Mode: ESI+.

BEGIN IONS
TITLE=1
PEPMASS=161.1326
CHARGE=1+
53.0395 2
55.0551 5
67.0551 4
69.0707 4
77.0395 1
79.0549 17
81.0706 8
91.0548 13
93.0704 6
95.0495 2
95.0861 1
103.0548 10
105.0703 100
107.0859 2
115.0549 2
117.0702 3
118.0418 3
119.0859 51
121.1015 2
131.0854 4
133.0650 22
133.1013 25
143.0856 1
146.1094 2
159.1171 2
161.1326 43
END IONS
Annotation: Ion formula C12H17+; adduct and structure open. Collision energy 27.5.
Peak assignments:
  m/z 55.0551 C4H7+ (C8H10 lost)
  m/z 69.0707 C5H9+ (C7H8 lost)
  m/z 79.0549 C6H7+ (C6H10 lost)
  m/z 81.0706 C6H9+ (C6H8 lost)
  m/z 91.0548 C7H7+ (C5H10 lost)
  m/z 93.0704 C7H9+ (C5H8 lost)
  m/z 103.0548 C8H7+ (C4H10 lost)
  m/z 105.0703 C8H9+ (C4H8 lost)
  m/z 119.0859 C9H11+ (C3H6 lost)
  m/z 133.1013 C10H13+ (C2H4 lost)
  m/z 161.1326 C12H17+ (precursor)
Candidates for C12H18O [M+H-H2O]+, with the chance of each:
  1-ethenyl-2-methyl-5-prop-1-en-2-ylcyclohex-2-en-1-ol, C=CC1(O)CC(C(=C)C)CC=C1C: 0.13
  CC1(C)C2CC=C(C3(O)CC3)C1C2: 0.07
  3-(6,6-dimethyl-2-bicyclo[3.1.1]hept-2-enyl)prop-2-en-1-ol, CC1(C)C2CC=C(C=CCO)C1C2: 0.04
  4,7-dimethyl-2,3,4,4a,5,6-hexahydronaphthalen-2-ol, CC1=CC2=CC(O)CC(C)C2CC1: 0.03
  something else: 0.73

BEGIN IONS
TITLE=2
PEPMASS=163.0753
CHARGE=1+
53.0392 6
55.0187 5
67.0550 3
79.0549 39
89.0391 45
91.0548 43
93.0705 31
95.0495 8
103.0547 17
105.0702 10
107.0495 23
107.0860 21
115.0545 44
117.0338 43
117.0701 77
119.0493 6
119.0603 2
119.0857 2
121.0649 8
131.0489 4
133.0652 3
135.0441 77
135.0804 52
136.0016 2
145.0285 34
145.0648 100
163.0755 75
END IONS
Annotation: Ion formula C10H11O2+; adduct and structure open. Collision energy 27.5.
Peak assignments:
  m/z 53.0392 C4H5+ (C6H6O2 lost)
  m/z 55.0187 C3H3O+ (C7H8O lost)
  m/z 79.0549 C6H7+ (C4H4O2 lost)
  m/z 89.0391 C7H5+ (C3H6O2 lost)
  m/z 91.0548 C7H7+ (C3H4O2 lost)
  m/z 93.0705 C7H9+ (C3H2O2 lost)
  m/z 95.0495 C6H7O+ (C4H4O lost)
  m/z 103.0547 C8H7+ (C2H4O2 lost)
  m/z 105.0702 C8H9+ (C2H2O2 lost)
  m/z 107.0495 C7H7O+ (C3H4O lost)
  m/z 107.0860 C8H11+ (C2O2 lost)
  m/z 115.0545 C9H7+ (CH4O2 lost)
  m/z 117.0338 C8H5O+ (C2H6O lost)
  m/z 117.0701 C9H9+ (CH2O2 lost)
  m/z 119.0493 C8H7O+ (C2H4O lost)
  m/z 121.0649 C8H9O+ (C2H2O lost)
  m/z 131.0489 C9H7O+ (CH4O lost)
  m/z 135.0441 C8H7O2+ (C2H4 lost)
  m/z 135.0804 C9H11O+ (CO lost)
  m/z 145.0648 C10H9O+ (H2O lost)
  m/z 163.0755 C10H11O2+ (precursor)

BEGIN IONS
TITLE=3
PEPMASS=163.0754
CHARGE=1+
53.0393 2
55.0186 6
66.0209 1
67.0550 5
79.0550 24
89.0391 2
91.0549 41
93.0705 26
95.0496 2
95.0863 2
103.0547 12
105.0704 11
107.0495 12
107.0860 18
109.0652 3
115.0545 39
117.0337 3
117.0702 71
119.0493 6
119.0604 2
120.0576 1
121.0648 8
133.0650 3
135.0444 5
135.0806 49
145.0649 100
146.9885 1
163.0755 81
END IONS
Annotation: Ion formula C10H11O2+; adduct and structure open. Collision energy 27.5.
Peak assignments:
  m/z 55.0186 C3H3O+ (C7H8O lost)
  m/z 67.0550 C5H7+ (C5H4O2 lost)
  m/z 79.0550 C6H7+ (C4H4O2 lost)
  m/z 91.0549 C7H7+ (C3H4O2 lost)
  m/z 93.0705 C7H9+ (C3H2O2 lost)
  m/z 103.0547 C8H7+ (C2H4O2 lost)
  m/z 105.0704 C8H9+ (C2H2O2 lost)
  m/z 107.0495 C7H7O+ (C3H4O lost)
  m/z 107.0860 C8H11+ (C2O2 lost)
  m/z 115.0545 C9H7+ (CH4O2 lost)
  m/z 117.0702 C9H9+ (CH2O2 lost)
  m/z 119.0493 C8H7O+ (C2H4O lost)
  m/z 121.0648 C8H9O+ (C2H2O lost)
  m/z 135.0444 C8H7O2+ (C2H4 lost)
  m/z 135.0806 C9H11O+ (CO lost)
  m/z 145.0649 C10H9O+ (H2O lost)
  m/z 163.0755 C10H11O2+ (precursor)

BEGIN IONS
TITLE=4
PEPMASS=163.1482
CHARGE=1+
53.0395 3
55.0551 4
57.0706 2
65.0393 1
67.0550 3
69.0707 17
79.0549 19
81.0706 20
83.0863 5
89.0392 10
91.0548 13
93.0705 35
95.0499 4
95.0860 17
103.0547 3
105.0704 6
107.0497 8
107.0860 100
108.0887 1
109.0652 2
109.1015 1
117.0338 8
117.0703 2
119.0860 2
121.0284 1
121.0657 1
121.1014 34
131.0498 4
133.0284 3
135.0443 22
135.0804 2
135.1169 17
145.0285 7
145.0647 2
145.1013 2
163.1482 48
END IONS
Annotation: Ion formula C12H19+; adduct and structure open. Collision energy 27.5.
Peak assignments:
  m/z 55.0551 C4H7+ (C8H12 lost)
  m/z 69.0707 C5H9+ (C7H10 lost)
  m/z 79.0549 C6H7+ (C6H12 lost)
  m/z 81.0706 C6H9+ (C6H10 lost)
  m/z 83.0863 C6H11+ (C6H8 lost)
  m/z 91.0548 C7H7+ (C5H12 lost)
  m/z 93.0705 C7H9+ (C5H10 lost)
  m/z 95.0860 C7H11+ (C5H8 lost)
  m/z 105.0704 C8H9+ (C4H10 lost)
  m/z 107.0860 C8H11+ (C4H8 lost)
  m/z 121.1014 C9H13+ (C3H6 lost)
  m/z 135.1169 C10H15+ (C2H4 lost)
  m/z 163.1482 C12H19+ (precursor)

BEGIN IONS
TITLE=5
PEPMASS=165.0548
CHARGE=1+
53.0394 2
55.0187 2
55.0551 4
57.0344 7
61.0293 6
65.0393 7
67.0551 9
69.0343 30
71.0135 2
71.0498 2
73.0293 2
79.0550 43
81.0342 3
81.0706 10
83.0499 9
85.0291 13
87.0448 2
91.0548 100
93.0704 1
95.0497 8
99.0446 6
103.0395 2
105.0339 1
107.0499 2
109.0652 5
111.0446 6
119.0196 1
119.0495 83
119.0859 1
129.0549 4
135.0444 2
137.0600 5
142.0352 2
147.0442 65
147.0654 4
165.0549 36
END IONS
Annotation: Ion formula C9H9O3+; adduct and structure open. Likely class: Cinnamic acids and derivatives. Collision energy 27.5.
Peak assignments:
  m/z 57.0344 C3H5O+ (C6H4O2 lost)
  m/z 61.0293 C2H5O2+ (C7H4O lost)
  m/z 65.0393 C5H5+ (C4H4O3 lost)
  m/z 67.0551 C5H7+ (C4H2O3 lost)
  m/z 69.0343 C4H5O+ (C5H4O2 lost)
  m/z 79.0550 C6H7+ (C3H2O3 lost)
  m/z 81.0706 C6H9+ (C3O3 lost)
  m/z 83.0499 C5H7O+ (C4H2O2 lost)
  m/z 85.0291 C4H5O2+ (C5H4O lost)
  m/z 91.0548 C7H7+ (C2H2O3 lost)
  m/z 95.0497 C6H7O+ (C3H2O2 lost)
  m/z 99.0446 C5H7O2+ (C4H2O lost)
  m/z 109.0652 C7H9O+ (C2O2 lost)
  m/z 111.0446 C6H7O2+ (C3H2O lost)
  m/z 119.0495 C8H7O+ (CH2O2 lost)
  m/z 137.0600 C8H9O2+ (CO lost)
  m/z 147.0442 C9H7O2+ (H2O lost)
  m/z 165.0549 C9H9O3+ (precursor)

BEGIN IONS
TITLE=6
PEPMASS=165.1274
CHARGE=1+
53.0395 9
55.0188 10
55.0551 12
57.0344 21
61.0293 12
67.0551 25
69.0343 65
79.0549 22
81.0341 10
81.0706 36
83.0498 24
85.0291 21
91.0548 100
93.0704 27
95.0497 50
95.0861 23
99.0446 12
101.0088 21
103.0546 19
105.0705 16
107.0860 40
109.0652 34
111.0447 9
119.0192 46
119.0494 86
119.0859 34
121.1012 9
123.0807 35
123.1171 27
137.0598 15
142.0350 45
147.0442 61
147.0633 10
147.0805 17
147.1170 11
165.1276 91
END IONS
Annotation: Ion formula C11H17O+; adduct and structure open. Collision energy 27.5.
Peak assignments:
  m/z 53.0395 C4H5+ (C7H12O lost)
  m/z 55.0188 C3H3O+ (C8H14 lost)
  m/z 55.0551 C4H7+ (C7H10O lost)
  m/z 57.0344 C3H5O+ (C8H12 lost)
  m/z 67.0551 C5H7+ (C6H10O lost)
  m/z 69.0343 C4H5O+ (C7H12 lost)
  m/z 79.0549 C6H7+ (C5H10O lost)
  m/z 81.0341 C5H5O+ (C6H12 lost)
  m/z 81.0706 C6H9+ (C5H8O lost)
  m/z 83.0498 C5H7O+ (C6H10 lost)
  m/z 91.0548 C7H7+ (C4H10O lost)
  m/z 93.0704 C7H9+ (C4H8O lost)
  m/z 95.0497 C6H7O+ (C5H10 lost)
  m/z 95.0861 C7H11+ (C4H6O lost)
  m/z 103.0546 C8H7+ (C3H10O lost)
  m/z 105.0705 C8H9+ (C3H8O lost)
  m/z 107.0860 C8H11+ (C3H6O lost)
  m/z 109.0652 C7H9O+ (C4H8 lost)
  m/z 119.0859 C9H11+ (C2H6O lost)
  m/z 121.1012 C9H13+ (C2H4O lost)
  m/z 123.0807 C8H11O+ (C3H6 lost)
  m/z 123.1171 C9H15+ (C2H2O lost)
  m/z 147.1170 C11H15+ (H2O lost)
  m/z 165.1276 C11H17O+ (precursor)

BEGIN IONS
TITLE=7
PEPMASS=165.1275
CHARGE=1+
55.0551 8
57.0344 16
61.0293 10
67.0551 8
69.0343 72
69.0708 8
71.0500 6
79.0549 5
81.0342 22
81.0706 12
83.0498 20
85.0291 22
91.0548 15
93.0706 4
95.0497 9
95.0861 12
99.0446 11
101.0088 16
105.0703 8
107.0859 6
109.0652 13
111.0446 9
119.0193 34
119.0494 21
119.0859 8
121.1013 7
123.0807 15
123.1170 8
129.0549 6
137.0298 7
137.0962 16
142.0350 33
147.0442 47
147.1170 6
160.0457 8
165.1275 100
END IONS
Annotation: Ion formula C11H17O+; adduct and structure open. Collision energy 27.5.
Peak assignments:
  m/z 55.0551 C4H7+ (C7H10O lost)
  m/z 57.0344 C3H5O+ (C8H12 lost)
  m/z 67.0551 C5H7+ (C6H10O lost)
  m/z 69.0343 C4H5O+ (C7H12 lost)
  m/z 69.0708 C5H9+ (C6H8O lost)
  m/z 71.0500 C4H7O+ (C7H10 lost)
  m/z 79.0549 C6H7+ (C5H10O lost)
  m/z 81.0342 C5H5O+ (C6H12 lost)
  m/z 81.0706 C6H9+ (C5H8O lost)
  m/z 83.0498 C5H7O+ (C6H10 lost)
  m/z 91.0548 C7H7+ (C4H10O lost)
  m/z 93.0706 C7H9+ (C4H8O lost)
  m/z 95.0497 C6H7O+ (C5H10 lost)
  m/z 95.0861 C7H11+ (C4H6O lost)
  m/z 105.0703 C8H9+ (C3H8O lost)
  m/z 107.0859 C8H11+ (C3H6O lost)
  m/z 109.0652 C7H9O+ (C4H8 lost)
  m/z 119.0859 C9H11+ (C2H6O lost)
  m/z 121.1013 C9H13+ (C2H4O lost)
  m/z 123.0807 C8H11O+ (C3H6 lost)
  m/z 123.1170 C9H15+ (C2H2O lost)
  m/z 137.0962 C9H13O+ (C2H4 lost)
  m/z 147.1170 C11H15+ (H2O lost)
  m/z 165.1275 C11H17O+ (precursor)

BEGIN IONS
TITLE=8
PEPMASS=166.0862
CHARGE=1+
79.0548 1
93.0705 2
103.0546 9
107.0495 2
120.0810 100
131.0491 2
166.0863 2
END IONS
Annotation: Putatively Phenylalanine (C9H11NO2, [M+H]+): NC(Cc1ccccc1)C(=O)O. (Organic acids and derivatives / Carboxylic acids and derivatives). Collision energy 27.5.
Peak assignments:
  m/z 79.0548 C6H7+ (C3H5NO2 lost)
  m/z 93.0705 C7H9+ (C2H3NO2 lost)
  m/z 103.0546 C8H7+ (CH5NO2 lost)
  m/z 107.0495 C7H7O+ (C2H5NO lost)
  m/z 120.0810 C8H10N+ (CH2O2 lost)
  m/z 131.0491 C9H7O+ (H2O + NH3 lost)
  m/z 166.0863 C9H12NO2+ (precursor)

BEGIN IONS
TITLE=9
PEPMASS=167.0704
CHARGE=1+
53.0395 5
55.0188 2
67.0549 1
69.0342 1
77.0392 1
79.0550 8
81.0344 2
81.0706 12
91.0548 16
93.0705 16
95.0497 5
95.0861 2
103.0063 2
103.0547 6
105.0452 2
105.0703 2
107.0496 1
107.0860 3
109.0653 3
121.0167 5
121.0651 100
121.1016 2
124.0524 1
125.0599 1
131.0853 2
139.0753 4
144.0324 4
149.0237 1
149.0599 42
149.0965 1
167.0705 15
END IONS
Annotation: Ion formula C9H11O3+; adduct and structure open. Collision energy 27.5.
Peak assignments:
  m/z 53.0395 C4H5+ (C5H6O3 lost)
  m/z 79.0550 C6H7+ (C3H4O3 lost)
  m/z 81.0706 C6H9+ (C3H2O3 lost)
  m/z 91.0548 C7H7+ (C2H4O3 lost)
  m/z 93.0705 C7H9+ (C2H2O3 lost)
  m/z 95.0497 C6H7O+ (C3H4O2 lost)
  m/z 103.0547 C8H7+ (CH2O2 + H2O lost)
  m/z 121.0651 C8H9O+ (CH2O2 lost)
  m/z 139.0753 C8H11O2+ (CO lost)
  m/z 149.0599 C9H9O2+ (H2O lost)
  m/z 167.0705 C9H11O3+ (precursor)

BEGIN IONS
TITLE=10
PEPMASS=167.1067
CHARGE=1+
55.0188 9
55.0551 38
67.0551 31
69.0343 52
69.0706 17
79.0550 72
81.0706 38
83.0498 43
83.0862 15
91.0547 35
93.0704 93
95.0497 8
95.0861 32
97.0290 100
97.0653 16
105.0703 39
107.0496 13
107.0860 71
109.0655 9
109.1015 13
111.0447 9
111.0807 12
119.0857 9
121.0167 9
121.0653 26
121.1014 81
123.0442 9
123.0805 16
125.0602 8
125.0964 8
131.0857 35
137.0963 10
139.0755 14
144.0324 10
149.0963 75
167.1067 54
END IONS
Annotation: Ion formula C10H15O2+; adduct and structure open. Collision energy 27.5.
Peak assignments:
  m/z 55.0188 C3H3O+ (C7H12O lost)
  m/z 55.0551 C4H7+ (C6H8O2 lost)
  m/z 67.0551 C5H7+ (C5H8O2 lost)
  m/z 69.0343 C4H5O+ (C6H10O lost)
  m/z 69.0706 C5H9+ (C5H6O2 lost)
  m/z 79.0550 C6H7+ (C4H8O2 lost)
  m/z 81.0706 C6H9+ (C4H6O2 lost)
  m/z 83.0498 C5H7O+ (C5H8O lost)
  m/z 83.0862 C6H11+ (C4H4O2 lost)
  m/z 91.0547 C7H7+ (C3H8O2 lost)
  m/z 93.0704 C7H9+ (C3H6O2 lost)
  m/z 95.0497 C6H7O+ (C4H8O lost)
  m/z 95.0861 C7H11+ (C3H4O2 lost)
  m/z 97.0290 C5H5O2+ (C5H10 lost)
  m/z 97.0653 C6H9O+ (C4H6O lost)
  m/z 105.0703 C8H9+ (C2H6O2 lost)
  m/z 107.0496 C7H7O+ (C3H8O lost)
  m/z 107.0860 C8H11+ (C2H4O2 lost)
  m/z 109.0655 C7H9O+ (C3H6O lost)
  m/z 109.1015 C8H13+ (C2H2O2 lost)
  m/z 111.0447 C6H7O2+ (C4H8 lost)
  m/z 111.0807 C7H11O+ (C3H4O lost)
  m/z 119.0857 C9H11+ (CH4O2 lost)
  m/z 121.0653 C8H9O+ (C2H6O lost)
  m/z 121.1014 C9H13+ (CH2O2 lost)
  m/z 123.0442 C7H7O2+ (C3H8 lost)
  m/z 123.0805 C8H11O+ (C2H4O lost)
  m/z 125.0602 C7H9O2+ (C3H6 lost)
  m/z 125.0964 C8H13O+ (C2H2O lost)
  m/z 131.0857 C10H11+ (2 H2O lost)
  m/z 137.0963 C9H13O+ (CH2O lost)
  m/z 139.0755 C8H11O2+ (C2H4 lost)
  m/z 149.0963 C10H13O+ (H2O lost)
  m/z 167.1067 C10H15O2+ (precursor)

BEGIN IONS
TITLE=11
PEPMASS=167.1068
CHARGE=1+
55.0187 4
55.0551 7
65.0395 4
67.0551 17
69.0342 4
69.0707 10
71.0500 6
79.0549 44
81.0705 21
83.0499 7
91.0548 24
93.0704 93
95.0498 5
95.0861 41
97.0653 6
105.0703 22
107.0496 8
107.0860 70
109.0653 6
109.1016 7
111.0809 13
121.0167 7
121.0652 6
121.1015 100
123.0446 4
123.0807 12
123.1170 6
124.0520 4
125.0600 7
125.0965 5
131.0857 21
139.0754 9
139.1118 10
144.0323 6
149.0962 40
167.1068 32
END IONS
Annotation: Likely formula C10H14O2 ([M+H]+, ion C10H15O2+). Collision energy 27.5.
Peak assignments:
  m/z 55.0187 C3H3O+ (C7H12O lost)
  m/z 55.0551 C4H7+ (C6H8O2 lost)
  m/z 67.0551 C5H7+ (C5H8O2 lost)
  m/z 69.0707 C5H9+ (C5H6O2 lost)
  m/z 71.0500 C4H7O+ (C6H8O lost)
  m/z 79.0549 C6H7+ (C4H8O2 lost)
  m/z 81.0705 C6H9+ (C4H6O2 lost)
  m/z 83.0499 C5H7O+ (C5H8O lost)
  m/z 91.0548 C7H7+ (C3H8O2 lost)
  m/z 93.0704 C7H9+ (C3H6O2 lost)
  m/z 95.0498 C6H7O+ (C4H8O lost)
  m/z 95.0861 C7H11+ (C3H4O2 lost)
  m/z 97.0653 C6H9O+ (C4H6O lost)
  m/z 105.0703 C8H9+ (C2H6O2 lost)
  m/z 107.0496 C7H7O+ (C3H8O lost)
  m/z 107.0860 C8H11+ (C2H4O2 lost)
  m/z 109.0653 C7H9O+ (C3H6O lost)
  m/z 109.1016 C8H13+ (C2H2O2 lost)
  m/z 111.0809 C7H11O+ (C3H4O lost)
  m/z 121.0652 C8H9O+ (C2H6O lost)
  m/z 121.1015 C9H13+ (CH2O2 lost)
  m/z 123.0446 C7H7O2+ (C3H8 lost)
  m/z 123.0807 C8H11O+ (C2H4O lost)
  m/z 123.1170 C9H15+ (CO2 lost)
  m/z 125.0600 C7H9O2+ (C3H6 lost)
  m/z 125.0965 C8H13O+ (C2H2O lost)
  m/z 131.0857 C10H11+ (2 H2O lost)
  m/z 139.0754 C8H11O2+ (C2H4 lost)
  m/z 139.1118 C9H15O+ (CO lost)
  m/z 149.0962 C10H13O+ (H2O lost)
  m/z 167.1068 C10H15O2+ (precursor)
Candidates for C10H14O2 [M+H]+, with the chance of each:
  Nepetalactone, CC1=COC(=O)C2C(C)CCC12: 0.08
  3-propan-2-ylidene-5-prop-1-en-2-yloxolan-2-one, C=C(C)C1CC(=C(C)C)C(=O)O1: 0.08
  Mintlactone, CC1=C2CCC(C)CC2OC1=O: 0.04
  2,4-dimethyl-3-(2-methylprop-1-enyl)-2H-furan-5-one, CC(C)=CC1=C(C)C(=O)OC1C: 0.04
  something else: 0.76

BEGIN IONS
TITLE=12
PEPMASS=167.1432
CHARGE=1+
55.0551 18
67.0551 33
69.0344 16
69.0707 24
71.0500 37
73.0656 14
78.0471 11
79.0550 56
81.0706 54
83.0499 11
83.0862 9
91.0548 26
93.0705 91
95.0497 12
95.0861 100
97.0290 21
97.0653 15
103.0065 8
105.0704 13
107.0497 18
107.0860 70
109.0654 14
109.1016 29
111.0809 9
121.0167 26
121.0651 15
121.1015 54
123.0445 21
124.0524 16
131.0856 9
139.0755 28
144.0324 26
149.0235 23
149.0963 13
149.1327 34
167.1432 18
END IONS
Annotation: Ion formula C11H19O+; adduct and structure open. Collision energy 27.5.
Peak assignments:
  m/z 55.0551 C4H7+ (C7H12O lost)
  m/z 67.0551 C5H7+ (C6H12O lost)
  m/z 69.0344 C4H5O+ (C7H14 lost)
  m/z 69.0707 C5H9+ (C6H10O lost)
  m/z 71.0500 C4H7O+ (C7H12 lost)
  m/z 73.0656 C4H9O+ (C7H10 lost)
  m/z 78.0471 C6H6+•
  m/z 79.0550 C6H7+ (C5H12O lost)
  m/z 81.0706 C6H9+ (C5H10O lost)
  m/z 83.0499 C5H7O+ (C6H12 lost)
  m/z 83.0862 C6H11+ (C5H8O lost)
  m/z 91.0548 C7H7+ (C4H12O lost)
  m/z 93.0705 C7H9+ (C4H10O lost)
  m/z 95.0497 C6H7O+ (C5H12 lost)
  m/z 95.0861 C7H11+ (C4H8O lost)
  m/z 97.0653 C6H9O+ (C5H10 lost)
  m/z 105.0704 C8H9+ (C3H10O lost)
  m/z 107.0860 C8H11+ (C3H8O lost)
  m/z 109.0654 C7H9O+ (C4H10 lost)
  m/z 109.1016 C8H13+ (C3H6O lost)
  m/z 111.0809 C7H11O+ (C4H8 lost)
  m/z 121.1015 C9H13+ (C2H6O lost)
  m/z 149.1327 C11H17+ (H2O lost)
  m/z 167.1432 C11H19O+ (precursor)

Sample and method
Organism listed for the study: Gardenia jasminoides
MS platform: Q Exactive
Project: Reference metabolome of Gardenia jasminoides, several tissues, redundant spectra removed
